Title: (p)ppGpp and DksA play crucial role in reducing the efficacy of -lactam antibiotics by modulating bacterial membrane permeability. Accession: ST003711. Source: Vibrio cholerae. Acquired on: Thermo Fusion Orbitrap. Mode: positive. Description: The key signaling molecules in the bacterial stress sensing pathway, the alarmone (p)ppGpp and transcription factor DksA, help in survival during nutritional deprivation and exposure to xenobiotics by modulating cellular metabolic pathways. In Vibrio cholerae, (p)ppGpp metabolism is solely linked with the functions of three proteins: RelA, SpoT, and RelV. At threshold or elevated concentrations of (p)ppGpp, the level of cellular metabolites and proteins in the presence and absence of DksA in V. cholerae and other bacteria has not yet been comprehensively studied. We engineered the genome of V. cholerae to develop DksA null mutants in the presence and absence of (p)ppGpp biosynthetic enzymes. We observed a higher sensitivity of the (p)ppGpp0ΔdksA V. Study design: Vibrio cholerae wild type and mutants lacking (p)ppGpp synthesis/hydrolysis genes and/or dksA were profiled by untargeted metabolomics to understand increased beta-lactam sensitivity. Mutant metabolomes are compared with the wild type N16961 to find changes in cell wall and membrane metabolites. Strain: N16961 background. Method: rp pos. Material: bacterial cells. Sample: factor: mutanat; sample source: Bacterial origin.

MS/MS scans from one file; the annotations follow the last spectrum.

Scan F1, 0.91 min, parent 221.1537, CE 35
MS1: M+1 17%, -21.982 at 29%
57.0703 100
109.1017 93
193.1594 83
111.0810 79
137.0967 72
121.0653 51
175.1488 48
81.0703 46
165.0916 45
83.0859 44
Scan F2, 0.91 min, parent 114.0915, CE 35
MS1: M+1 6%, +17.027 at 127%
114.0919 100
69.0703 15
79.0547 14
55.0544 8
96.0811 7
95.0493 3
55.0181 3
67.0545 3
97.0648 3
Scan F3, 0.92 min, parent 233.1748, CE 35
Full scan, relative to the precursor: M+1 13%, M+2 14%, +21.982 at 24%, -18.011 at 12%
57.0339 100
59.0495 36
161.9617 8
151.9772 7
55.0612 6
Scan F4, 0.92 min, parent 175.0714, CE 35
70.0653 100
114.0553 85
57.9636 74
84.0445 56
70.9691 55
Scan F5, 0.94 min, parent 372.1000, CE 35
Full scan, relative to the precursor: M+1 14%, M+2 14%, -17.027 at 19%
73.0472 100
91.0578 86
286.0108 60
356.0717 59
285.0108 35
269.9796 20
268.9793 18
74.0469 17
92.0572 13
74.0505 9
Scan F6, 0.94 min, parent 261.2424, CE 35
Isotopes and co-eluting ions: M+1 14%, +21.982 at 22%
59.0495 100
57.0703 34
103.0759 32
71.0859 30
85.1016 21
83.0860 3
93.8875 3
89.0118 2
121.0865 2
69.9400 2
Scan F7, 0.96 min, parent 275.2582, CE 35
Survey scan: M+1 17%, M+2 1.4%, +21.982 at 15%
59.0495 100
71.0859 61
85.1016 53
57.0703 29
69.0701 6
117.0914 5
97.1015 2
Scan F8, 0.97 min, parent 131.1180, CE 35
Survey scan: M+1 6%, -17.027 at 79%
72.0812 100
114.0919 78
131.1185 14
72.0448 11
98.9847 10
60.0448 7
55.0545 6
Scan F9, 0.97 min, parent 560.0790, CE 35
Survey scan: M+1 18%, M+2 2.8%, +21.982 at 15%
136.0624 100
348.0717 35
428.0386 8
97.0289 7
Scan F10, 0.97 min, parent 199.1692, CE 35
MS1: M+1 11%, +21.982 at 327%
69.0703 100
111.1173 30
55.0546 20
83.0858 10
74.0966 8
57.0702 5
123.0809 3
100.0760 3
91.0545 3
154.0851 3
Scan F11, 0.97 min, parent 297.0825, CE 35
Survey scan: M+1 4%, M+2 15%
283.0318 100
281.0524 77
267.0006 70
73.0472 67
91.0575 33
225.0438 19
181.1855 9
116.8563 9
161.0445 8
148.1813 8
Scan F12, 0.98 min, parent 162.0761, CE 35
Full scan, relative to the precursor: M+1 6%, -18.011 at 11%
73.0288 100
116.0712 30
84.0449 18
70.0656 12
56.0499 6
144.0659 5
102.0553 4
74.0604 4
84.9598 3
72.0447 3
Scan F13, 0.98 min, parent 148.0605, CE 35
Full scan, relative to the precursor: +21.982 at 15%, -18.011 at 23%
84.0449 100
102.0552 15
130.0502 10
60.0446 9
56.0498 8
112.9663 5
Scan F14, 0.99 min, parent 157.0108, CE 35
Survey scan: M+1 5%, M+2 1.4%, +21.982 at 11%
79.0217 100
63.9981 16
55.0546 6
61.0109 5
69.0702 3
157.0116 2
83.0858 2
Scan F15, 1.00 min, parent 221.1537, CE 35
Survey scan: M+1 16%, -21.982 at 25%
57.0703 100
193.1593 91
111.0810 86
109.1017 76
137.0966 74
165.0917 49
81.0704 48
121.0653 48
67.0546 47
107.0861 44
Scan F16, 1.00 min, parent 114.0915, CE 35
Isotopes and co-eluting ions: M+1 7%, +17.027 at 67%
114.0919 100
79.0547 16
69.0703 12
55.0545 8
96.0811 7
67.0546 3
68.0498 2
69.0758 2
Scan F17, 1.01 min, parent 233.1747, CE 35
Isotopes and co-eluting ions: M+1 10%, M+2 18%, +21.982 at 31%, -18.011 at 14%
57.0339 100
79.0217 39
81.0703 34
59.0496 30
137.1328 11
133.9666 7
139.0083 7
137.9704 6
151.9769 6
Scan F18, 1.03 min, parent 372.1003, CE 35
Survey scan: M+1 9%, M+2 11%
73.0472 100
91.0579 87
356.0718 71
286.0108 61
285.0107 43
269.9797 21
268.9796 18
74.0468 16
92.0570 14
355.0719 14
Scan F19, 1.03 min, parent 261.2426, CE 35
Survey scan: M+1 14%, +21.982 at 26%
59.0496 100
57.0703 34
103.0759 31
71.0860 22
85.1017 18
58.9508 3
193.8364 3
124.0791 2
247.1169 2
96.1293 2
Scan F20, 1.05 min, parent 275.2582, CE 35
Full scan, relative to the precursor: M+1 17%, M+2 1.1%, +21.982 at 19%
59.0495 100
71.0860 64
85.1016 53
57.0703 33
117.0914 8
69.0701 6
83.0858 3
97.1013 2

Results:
F1 (221.1537): Composition C14H21O2+; not identified further. (p = 1.00).
Peaks:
- m/z 193.1594 C13H21O+ loss of CO
- m/z 175.1488 C13H19+ loss of CH2O2
- m/z 165.0916 C10H13O2+ loss of C4H8
- m/z 137.0967 C9H13O+ loss of C5H8O
- m/z 121.0653 C8H9O+
- m/z 111.0810 C7H11O+
- m/z 109.1017 C8H13+
- m/z 83.0859 C6H11+
- m/z 81.0703 C6H9+
- m/z 57.0703 C4H9+
F2 (114.0915): Composition C6H12NO+; not identified further. (p = 1.00).
Peaks:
- m/z 114.0919 C6H12NO+ (precursor)
- m/z 97.0648 C6H9O+ loss of NH3
- m/z 96.0811 C6H10N+ loss of H2O
- m/z 79.0547 C6H7+ loss of H2O + NH3
- m/z 69.0703 C5H9+ loss of CH3NO
- m/z 67.0545 C5H7+ loss of CH5NO
- m/z 55.0544 C4H7+ loss of C2H5NO
- m/z 55.0181 C3H3O+ loss of C3H9N
F3 (233.1748): Composition C12H25O4+; not identified further. (p = 0.95).
Peaks:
- m/z 59.0495 C3H7O+
- m/z 57.0339 C3H5O+
Structure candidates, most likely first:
- Tetrapropylene glycol, CC(O)COC(C)COC(C)COC(C)CO as [M+H-H2O]+ 5%
- 3-[3-(3-prop-2-enoxypropoxy)propoxy]propan-1-ol, C=CCOCCCOCCCOCCCO as [M+H]+ 5%
- something else 90%
F4 (175.0714): Composition C6H11N2O4+; not identified further. (p = 0.96).
Peaks:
- m/z 114.0553 C5H8NO2+ loss of CH3NO2
- m/z 84.0445 C4H6NO+ loss of C2H5NO3
- m/z 70.0653 C4H8N+
F5 (372.1000): Unassigned.
F6 (261.2424): Likely formula C15H32O3 ([M+H]+, ion C15H33O3+). Class: Organooxygen compounds.
Peaks:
- m/z 103.0759 C5H11O2+
- m/z 85.1016 C6H13+
- m/z 71.0859 C5H11+
- m/z 59.0495 C3H7O+
- m/z 57.0703 C4H9+
Structure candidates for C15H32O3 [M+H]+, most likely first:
- 1-[2-(2-methoxyethoxy)ethoxy]decane, CCCCCCCCCCOCCOCCOC 45%
- something else 55%
F7 (275.2582): Likely formula C16H34O3 ([M+H]+, ion C16H35O3+). (p = 0.99).
Peaks:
- m/z 117.0914 C6H13O2+
- m/z 85.1016 C6H13+
- m/z 71.0859 C5H11+
- m/z 69.0701 C5H9+
- m/z 59.0495 C3H7O+
- m/z 57.0703 C4H9+
Structure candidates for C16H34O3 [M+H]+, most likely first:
- 1-(1-decoxypropan-2-yloxy)propan-2-ol, CCCCCCCCCCOCC(C)OCC(C)O 11%
- CC(C)CCCC(C)CCOCC(C)OCC(C)O (in silico) 8%
- something else 81%
F8 (131.1180): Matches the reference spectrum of N-acetylputrescine. Formula C6H14N2O, ion [M+H]+, structure CC(=O)NCCCCN.
Peaks:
- m/z 131.1185 C6H15N2O+ (precursor)
- m/z 114.0919 C6H12NO+ loss of NH3
- m/z 72.0812 C4H10N+ (*CCCCN)
- m/z 72.0448 C3H6NO+ loss of C3H9N
- m/z 60.0448 C2H6NO+ loss of C4H9N
- m/z 55.0545 C4H7+ loss of C2H8N2O
F9 (560.0790): Adenosine 5'-diphosphoribose, Nc1ncnc2c1ncn2C1OC(COP(=O)(O)OP(=O)(O)OCC(O)C(O)C(O)C=O)C(O)C1O or a close isomer (C15H23N5O14P2, [M+H]+). Class: Purine nucleotides.
Peaks:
- m/z 428.0386 C10H16N5O10P2+
- m/z 136.0624 C5H6N5+
- m/z 97.0289 C5H5O2+
Structure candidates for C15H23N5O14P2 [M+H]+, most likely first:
- Adenosine 5'-diphosphoribose, Nc1ncnc2c1ncn2C1OC(COP(=O)(O)OP(=O)(O)OCC2OC(O)C(O)C2O)C(O)C1O 13%
- something else 87%
F10 (199.1692): Composition C12H23O2+; not identified further. (p = 1.00).
Peaks:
- m/z 111.1173 C8H15+ loss of C4H8O2
- m/z 83.0858 C6H11+
- m/z 69.0703 C5H9+
- m/z 57.0702 C4H9+
- m/z 55.0546 C4H7+
F11 (297.0825): Unknown.
F12 (162.0761): Composition C6H12NO4+; not identified further.
Peaks:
- m/z 144.0659 C6H10NO3+ loss of H2O
- m/z 116.0712 C5H10NO2+ loss of CH2O2
- m/z 84.0449 C4H6NO+ loss of C2H6O3
- m/z 73.0288 C3H5O2+ loss of C3H7NO2
- m/z 70.0656 C4H8N+ loss of C2H4O4
- m/z 56.0499 C3H6N+
F13 (148.0605): [M+H]+ of C5H9NO4: glutamic acid, NC(CCC(=O)O)C(=O)O. Class: Carboxylic acids and derivatives.
Peaks:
- m/z 130.0502 C5H8NO3+ loss of H2O
- m/z 102.0552 C4H8NO2+ loss of CH2O2
- m/z 84.0449 C4H6NO+ loss of CH2O2 + H2O
- m/z 60.0446 C2H6NO+ loss of C3H4O3
- m/z 56.0498 C3H6N+ loss of C2H4O4
Structure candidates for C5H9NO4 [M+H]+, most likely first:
- glutamic acid, NC(CCC(=O)O)C(=O)O 92%
- something else 8%
F14 (157.0108): Unknown.
F15 (221.1537): Composition C14H21O2+; not identified further.
Peaks:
- m/z 193.1593 C13H21O+ loss of CO
- m/z 165.0917 C10H13O2+ loss of C4H8
- m/z 137.0966 C9H13O+ loss of C5H8O
- m/z 121.0653 C8H9O+
- m/z 111.0810 C7H11O+
- m/z 109.1017 C8H13+
- m/z 107.0861 C8H11+
- m/z 81.0704 C6H9+
- m/z 67.0546 C5H7+
- m/z 57.0703 C4H9+
F16 (114.0915): Composition C6H12NO+; not identified further. (p = 1.00).
Peaks:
- m/z 114.0919 C6H12NO+ (precursor)
- m/z 96.0811 C6H10N+ loss of H2O
- m/z 79.0547 C6H7+ loss of H2O + NH3
- m/z 69.0703 C5H9+ loss of CH3NO
- m/z 68.0498 C4H6N+ loss of C2H6O
- m/z 67.0546 C5H7+ loss of CH5NO
- m/z 55.0545 C4H7+ loss of C2H5NO
F17 (233.1747): Composition C12H25O4+; not identified further.
Peaks:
- m/z 137.1328 C10H17+ loss of C2H8O4
- m/z 81.0703 C6H9+
- m/z 59.0496 C3H7O+
- m/z 57.0339 C3H5O+
Structure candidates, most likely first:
- C=CCOCC(C)OCC(C)OCC(C)O as [M+H]+ 5%
- Tetrapropylene glycol, CC(O)COC(C)COC(C)COC(C)CO as [M+H-H2O]+ 5%
- something else 90%
F18 (372.1003): Not annotated.
F19 (261.2426): Likely formula C15H32O3 ([M+H]+, ion C15H33O3+). Class: Organooxygen compounds.
Peaks:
- m/z 103.0759 C5H11O2+
- m/z 85.1017 C6H13+
- m/z 71.0860 C5H11+
- m/z 59.0496 C3H7O+
- m/z 57.0703 C4H9+
Structure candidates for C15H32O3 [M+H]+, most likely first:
- 1-[2-(2-methoxyethoxy)ethoxy]decane, CCCCCCCCCCOCCOCCOC 45%
- something else 55%
F20 (275.2582): Likely formula C16H34O3 ([M+H]+, ion C16H35O3+). (p = 0.99).
Peaks:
- m/z 117.0914 C6H13O2+
- m/z 85.1016 C6H13+
- m/z 71.0860 C5H11+
- m/z 69.0701 C5H9+
- m/z 59.0495 C3H7O+
- m/z 57.0703 C4H9+
Structure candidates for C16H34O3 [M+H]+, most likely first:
- 1-(1-decoxypropan-2-yloxy)propan-2-ol, CCCCCCCCCCOCC(C)OCC(C)O 11%
- CC(C)CCCC(C)CCOCC(C)OCC(C)O (in silico) 8%
- something else 81%
